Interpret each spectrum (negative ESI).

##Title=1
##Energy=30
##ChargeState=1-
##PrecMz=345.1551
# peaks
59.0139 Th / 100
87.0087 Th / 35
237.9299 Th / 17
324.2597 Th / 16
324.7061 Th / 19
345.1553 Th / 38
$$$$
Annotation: Peaks explained: 87.0087 C3H3O3-, 59.0139 C2H3O2-. The ion is C16H25O8-. Confidence 0.92. RT = 1.6 min

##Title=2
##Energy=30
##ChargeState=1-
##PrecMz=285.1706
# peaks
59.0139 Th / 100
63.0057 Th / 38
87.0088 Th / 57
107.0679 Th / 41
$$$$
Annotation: Assigned ions: 87.0088 C3H3O3-, 59.0139 C2H3O2-. The ion is C15H25O5-. Confidence 0.92. RT = 1.7 min

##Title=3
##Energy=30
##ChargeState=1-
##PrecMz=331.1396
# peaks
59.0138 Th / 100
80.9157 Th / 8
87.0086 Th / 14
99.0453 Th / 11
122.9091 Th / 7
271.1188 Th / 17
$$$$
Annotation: Peaks explained: 271.1188 C13H19O6-, 99.0453 C5H7O2-, 87.0086 C3H3O3-, 59.0138 C2H3O2-. The ion is C15H23O8-. Confidence 0.99. RT = 1.6 min

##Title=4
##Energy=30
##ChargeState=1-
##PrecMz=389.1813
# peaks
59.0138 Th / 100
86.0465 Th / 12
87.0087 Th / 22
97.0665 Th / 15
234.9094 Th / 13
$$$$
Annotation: Assigned ions: 97.0665 C6H9O-, 87.0087 C3H3O3-, 59.0138 C2H3O2-. The ion is C18H29O9-. Confidence 0.98. RT = 1.6 min

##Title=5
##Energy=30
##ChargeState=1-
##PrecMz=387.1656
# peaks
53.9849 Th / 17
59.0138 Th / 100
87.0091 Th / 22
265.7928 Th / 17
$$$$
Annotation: Fragments: 87.0091 C3H3O3-, 59.0138 C2H3O2-. The ion is C18H27O9-. Confidence 0.94. RT = 1.7 min

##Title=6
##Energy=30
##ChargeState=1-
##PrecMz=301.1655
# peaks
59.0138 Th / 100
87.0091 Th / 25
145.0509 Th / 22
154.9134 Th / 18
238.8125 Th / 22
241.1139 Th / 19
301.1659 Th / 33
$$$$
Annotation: Fragments: 145.0509 C6H9O4-, 87.0091 C3H3O3-, 59.0138 C2H3O2-. The ion is C15H25O6-. Confidence 1.00. RT = 1.6 min

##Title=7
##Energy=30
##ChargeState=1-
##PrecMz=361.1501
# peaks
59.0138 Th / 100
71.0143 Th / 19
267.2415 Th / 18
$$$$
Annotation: Peaks explained: 71.0143 C3H3O2-, 59.0138 C2H3O2-. The ion is C16H25O9-. Confidence 0.96. RT = 1.7 min

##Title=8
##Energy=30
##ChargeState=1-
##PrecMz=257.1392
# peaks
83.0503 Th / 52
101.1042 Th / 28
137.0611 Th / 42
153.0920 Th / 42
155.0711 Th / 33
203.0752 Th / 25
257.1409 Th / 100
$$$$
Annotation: Assigned ions: 155.0711 C8H11O3-, 153.0920 C9H13O2-, 137.0611 C8H9O2-, 83.0503 C5H7O-. The ion is C13H21O5-. Confidence 0.93. RT = 1.7 min

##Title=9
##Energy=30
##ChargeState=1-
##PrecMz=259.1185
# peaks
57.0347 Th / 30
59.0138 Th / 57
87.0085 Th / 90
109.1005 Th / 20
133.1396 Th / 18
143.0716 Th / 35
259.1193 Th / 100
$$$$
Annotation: Peaks explained: 143.0716 C7H11O3-, 87.0085 C3H3O3-, 59.0138 C2H3O2-. The ion is C12H19O6-. Confidence 0.99. RT = 1.6 min

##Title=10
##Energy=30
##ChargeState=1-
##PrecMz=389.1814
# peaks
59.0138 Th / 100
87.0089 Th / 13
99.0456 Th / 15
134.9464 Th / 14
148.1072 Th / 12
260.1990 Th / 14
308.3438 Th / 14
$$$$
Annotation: Peaks explained: 99.0456 C5H7O2-, 87.0089 C3H3O3-, 59.0138 C2H3O2-. The ion is C18H29O9-. Confidence 0.98. RT = 1.7 min

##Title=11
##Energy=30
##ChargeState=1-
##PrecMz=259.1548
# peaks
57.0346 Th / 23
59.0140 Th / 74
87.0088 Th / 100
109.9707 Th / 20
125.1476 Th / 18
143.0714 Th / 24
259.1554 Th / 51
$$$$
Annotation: Peaks explained: 143.0714 C7H11O3-, 87.0088 C3H3O3-, 59.0140 C2H3O2-, 57.0346 C3H5O-. The ion is C13H23O5-. Confidence 0.99. RT = 1.7 min

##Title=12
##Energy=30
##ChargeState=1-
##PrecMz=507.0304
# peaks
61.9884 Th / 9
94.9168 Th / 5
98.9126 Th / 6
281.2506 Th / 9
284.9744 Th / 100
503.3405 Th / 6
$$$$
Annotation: Not annotated. RT = 1.7 min

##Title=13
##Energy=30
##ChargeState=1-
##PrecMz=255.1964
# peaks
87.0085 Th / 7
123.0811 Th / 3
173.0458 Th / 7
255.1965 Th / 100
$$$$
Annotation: Fragment formulas: 123.0811 C8H11O-, 87.0085 C3H3O3-. The ion is C15H27O3-. Confidence 0.97. RT = 1.7 min

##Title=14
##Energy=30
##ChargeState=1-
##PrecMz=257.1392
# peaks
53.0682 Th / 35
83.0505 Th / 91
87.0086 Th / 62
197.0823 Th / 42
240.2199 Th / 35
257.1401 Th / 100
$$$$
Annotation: Assigned ions: 87.0086 C3H3O3-, 83.0505 C5H7O-. The ion is C13H21O5-. Confidence 0.92. RT = 1.6 min

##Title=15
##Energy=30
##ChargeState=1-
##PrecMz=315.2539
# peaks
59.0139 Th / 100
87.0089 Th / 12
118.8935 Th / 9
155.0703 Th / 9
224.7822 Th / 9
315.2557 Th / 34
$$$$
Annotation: Main product ions: 87.0089 C3H3O3-, 59.0139 C2H3O2-. The ion is C18H35O4-. Confidence 0.98. RT = 1.7 min

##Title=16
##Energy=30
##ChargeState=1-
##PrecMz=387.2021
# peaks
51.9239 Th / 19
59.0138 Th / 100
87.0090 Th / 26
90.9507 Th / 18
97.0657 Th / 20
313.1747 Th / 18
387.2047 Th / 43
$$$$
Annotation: Assigned ions: 87.0090 C3H3O3-, 59.0138 C2H3O2-. The ion is C19H31O8-. Confidence 0.99. RT = 1.7 min

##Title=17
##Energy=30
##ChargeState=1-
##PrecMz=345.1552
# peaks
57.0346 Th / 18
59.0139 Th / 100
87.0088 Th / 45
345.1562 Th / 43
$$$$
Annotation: Fragment formulas: 87.0088 C3H3O3-, 59.0139 C2H3O2-, 57.0346 C3H5O-. The ion is C16H25O8-. Confidence 0.97. RT = 1.7 min

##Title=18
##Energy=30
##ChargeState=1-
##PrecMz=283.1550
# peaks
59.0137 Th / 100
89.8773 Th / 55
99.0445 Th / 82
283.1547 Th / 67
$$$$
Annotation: Fragments: 99.0445 C5H7O2-, 59.0137 C2H3O2-. The ion is C15H23O5-. Confidence 0.92. RT = 1.7 min

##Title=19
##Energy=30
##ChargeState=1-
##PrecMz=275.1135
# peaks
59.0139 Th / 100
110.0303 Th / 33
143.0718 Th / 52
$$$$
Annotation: The ion is C12H19O7-. Confidence 0.92. RT = 1.6 min

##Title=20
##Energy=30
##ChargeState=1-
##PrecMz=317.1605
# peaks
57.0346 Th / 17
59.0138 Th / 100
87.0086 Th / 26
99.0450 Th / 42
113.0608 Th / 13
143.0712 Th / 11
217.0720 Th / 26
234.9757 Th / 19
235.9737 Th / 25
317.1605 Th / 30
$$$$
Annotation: Fragments: 217.0720 C9H13O6-, 99.0450 C5H7O2-, 59.0138 C2H3O2-. Best ion formula, uncertain: C15H25O7-. Confidence 0.84. RT = 1.7 min

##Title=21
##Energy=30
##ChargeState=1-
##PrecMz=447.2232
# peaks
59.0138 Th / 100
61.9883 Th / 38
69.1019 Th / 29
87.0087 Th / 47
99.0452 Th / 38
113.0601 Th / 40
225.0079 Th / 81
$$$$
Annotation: Main product ions: 113.0601 C6H9O2-, 87.0087 C3H3O3-, 59.0138 C2H3O2-. The ion is C21H35O10-. Confidence 0.91. RT = 1.6 min

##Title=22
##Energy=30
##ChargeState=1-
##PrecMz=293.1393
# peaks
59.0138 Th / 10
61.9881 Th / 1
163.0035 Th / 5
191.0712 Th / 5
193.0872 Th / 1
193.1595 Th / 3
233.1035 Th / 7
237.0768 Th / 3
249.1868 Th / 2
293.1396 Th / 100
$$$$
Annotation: Main product ions: 191.0712 C11H11O3-, 59.0138 C2H3O2-. The ion is C16H21O5-. Confidence 0.95. RT = 1.6 min

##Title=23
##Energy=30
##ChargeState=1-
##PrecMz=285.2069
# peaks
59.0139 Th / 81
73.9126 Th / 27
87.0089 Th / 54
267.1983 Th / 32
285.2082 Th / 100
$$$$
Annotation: Main product ions: 87.0089 C3H3O3-, 59.0139 C2H3O2-. The ion is C16H29O4-. Confidence 1.00. RT = 1.6 min

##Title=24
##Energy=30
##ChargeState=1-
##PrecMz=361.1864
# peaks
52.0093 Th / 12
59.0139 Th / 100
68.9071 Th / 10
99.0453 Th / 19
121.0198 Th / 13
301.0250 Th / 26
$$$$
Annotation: Main product ions: 99.0453 C5H7O2-, 59.0139 C2H3O2-. The ion is C17H29O8-. Confidence 0.91. RT = 1.5 min

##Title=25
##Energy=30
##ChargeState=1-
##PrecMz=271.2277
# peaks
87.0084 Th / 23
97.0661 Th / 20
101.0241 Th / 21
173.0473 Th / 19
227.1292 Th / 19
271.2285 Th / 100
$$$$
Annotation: Peaks explained: 101.0241 C4H5O3-, 97.0661 C6H9O-, 87.0084 C3H3O3-. The ion is C16H31O3-. Confidence 0.93. RT = 1.6 min

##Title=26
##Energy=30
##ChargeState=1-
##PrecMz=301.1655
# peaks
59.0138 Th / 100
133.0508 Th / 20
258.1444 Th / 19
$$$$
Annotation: The ion is C15H25O6-. Confidence 0.91. RT = 1.7 min

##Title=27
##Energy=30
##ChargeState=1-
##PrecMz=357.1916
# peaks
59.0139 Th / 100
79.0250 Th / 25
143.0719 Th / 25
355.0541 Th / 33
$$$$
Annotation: Main product ions: 143.0719 C7H11O3-, 59.0139 C2H3O2-. The ion is C18H29O7-. Confidence 0.94. RT = 1.5 min

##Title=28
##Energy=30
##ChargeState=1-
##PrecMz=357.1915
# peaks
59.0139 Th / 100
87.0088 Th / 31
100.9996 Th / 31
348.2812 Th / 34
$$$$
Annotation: Peaks explained: 87.0088 C3H3O3-, 59.0139 C2H3O2-. The ion is C18H29O7-. Confidence 0.93. RT = 1.6 min

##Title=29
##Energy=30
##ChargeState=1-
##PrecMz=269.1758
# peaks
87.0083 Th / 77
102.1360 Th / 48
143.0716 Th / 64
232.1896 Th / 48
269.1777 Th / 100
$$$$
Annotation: Main product ions: 143.0716 C7H11O3-, 87.0083 C3H3O3-. The ion is C15H25O4-. Confidence 0.91. RT = 1.6 min.
Possible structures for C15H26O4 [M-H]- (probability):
- plakortide L, CCCC=CC1(CC)CC(CC)C(CC(=O)O)OO1 (0.18)
- none of these (0.82)

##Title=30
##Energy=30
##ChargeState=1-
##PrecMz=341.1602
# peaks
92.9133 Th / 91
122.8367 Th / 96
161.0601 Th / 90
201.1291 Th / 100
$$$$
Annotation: Fragment formulas: 201.1291 C14H17O-, 161.0601 C10H9O2-. The ion is C17H25O7-. Confidence 0.94. RT = 1.7 min

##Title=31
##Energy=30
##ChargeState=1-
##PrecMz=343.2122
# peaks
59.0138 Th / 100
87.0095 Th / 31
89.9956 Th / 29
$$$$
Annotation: Peaks explained: 87.0095 C3H3O3-, 59.0138 C2H3O2-. The ion is C18H31O6-. Confidence 0.97. RT = 1.6 min

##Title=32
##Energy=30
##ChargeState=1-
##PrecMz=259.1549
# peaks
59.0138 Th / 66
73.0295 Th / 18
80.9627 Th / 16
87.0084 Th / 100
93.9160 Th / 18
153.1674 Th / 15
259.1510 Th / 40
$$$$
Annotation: Fragment formulas: 87.0084 C3H3O3-, 73.0295 C3H5O2-, 59.0138 C2H3O2-. The ion is C13H23O5-. Confidence 0.99. RT = 1.6 min

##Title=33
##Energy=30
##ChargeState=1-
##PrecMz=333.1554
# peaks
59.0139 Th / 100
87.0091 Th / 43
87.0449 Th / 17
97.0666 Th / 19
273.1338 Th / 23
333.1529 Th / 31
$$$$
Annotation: Main product ions: 87.0091 C3H3O3-, 59.0139 C2H3O2-. The ion is C15H25O8-. Confidence 0.93. RT = 1.7 min

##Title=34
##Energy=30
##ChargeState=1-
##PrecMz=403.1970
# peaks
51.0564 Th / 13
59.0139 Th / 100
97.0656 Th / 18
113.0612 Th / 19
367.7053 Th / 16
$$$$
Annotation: Peaks explained: 113.0612 C6H9O2-, 97.0656 C6H9O-, 59.0139 C2H3O2-. The ion is C19H31O9-. Confidence 0.99. RT = 1.6 min

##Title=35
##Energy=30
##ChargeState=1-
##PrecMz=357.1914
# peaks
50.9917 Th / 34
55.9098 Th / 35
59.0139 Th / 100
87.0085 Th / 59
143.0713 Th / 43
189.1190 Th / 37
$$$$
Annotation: Fragments: 143.0713 C7H11O3-, 87.0085 C3H3O3-, 59.0139 C2H3O2-. The ion is C18H29O7-. Confidence 0.99. RT = 1.7 min

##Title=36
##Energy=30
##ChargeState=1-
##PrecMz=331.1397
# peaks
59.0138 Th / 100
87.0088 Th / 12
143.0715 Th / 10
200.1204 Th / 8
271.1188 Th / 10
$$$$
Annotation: Peaks explained: 87.0088 C3H3O3-, 59.0138 C2H3O2-. The ion is C15H23O8-. Confidence 0.99. RT = 1.7 min

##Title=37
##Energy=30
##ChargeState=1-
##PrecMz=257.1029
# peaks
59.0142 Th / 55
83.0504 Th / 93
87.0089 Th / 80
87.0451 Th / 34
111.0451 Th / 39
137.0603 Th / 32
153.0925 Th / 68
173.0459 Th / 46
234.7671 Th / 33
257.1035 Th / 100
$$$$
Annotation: Fragment formulas: 87.0089 C3H3O3-, 83.0504 C5H7O-. The ion is C12H17O6-. Confidence 0.96. RT = 1.6 min

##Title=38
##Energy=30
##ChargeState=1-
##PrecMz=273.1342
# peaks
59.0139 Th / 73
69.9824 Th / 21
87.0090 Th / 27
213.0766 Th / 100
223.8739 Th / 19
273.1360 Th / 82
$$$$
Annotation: Main product ions: 213.0766 C10H13O5-, 87.0090 C3H3O3-, 59.0139 C2H3O2-. The ion is C13H21O6-. Confidence 0.92. RT = 1.7 min

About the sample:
Organism: Caenorhabditis elegans
Instrument: Thermo Orbitrap ID-X Tribrid
Study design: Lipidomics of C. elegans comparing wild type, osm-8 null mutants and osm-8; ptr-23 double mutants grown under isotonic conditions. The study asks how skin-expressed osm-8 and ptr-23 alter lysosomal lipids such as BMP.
Method: negative mode lipidomics, C18
Medium: NGM plates with OP50, 51 mM NaCl
Genotype: osm-8(dr170) mutant
Material: whole worms (day 1 adults)
Time: day 1 adult
Title: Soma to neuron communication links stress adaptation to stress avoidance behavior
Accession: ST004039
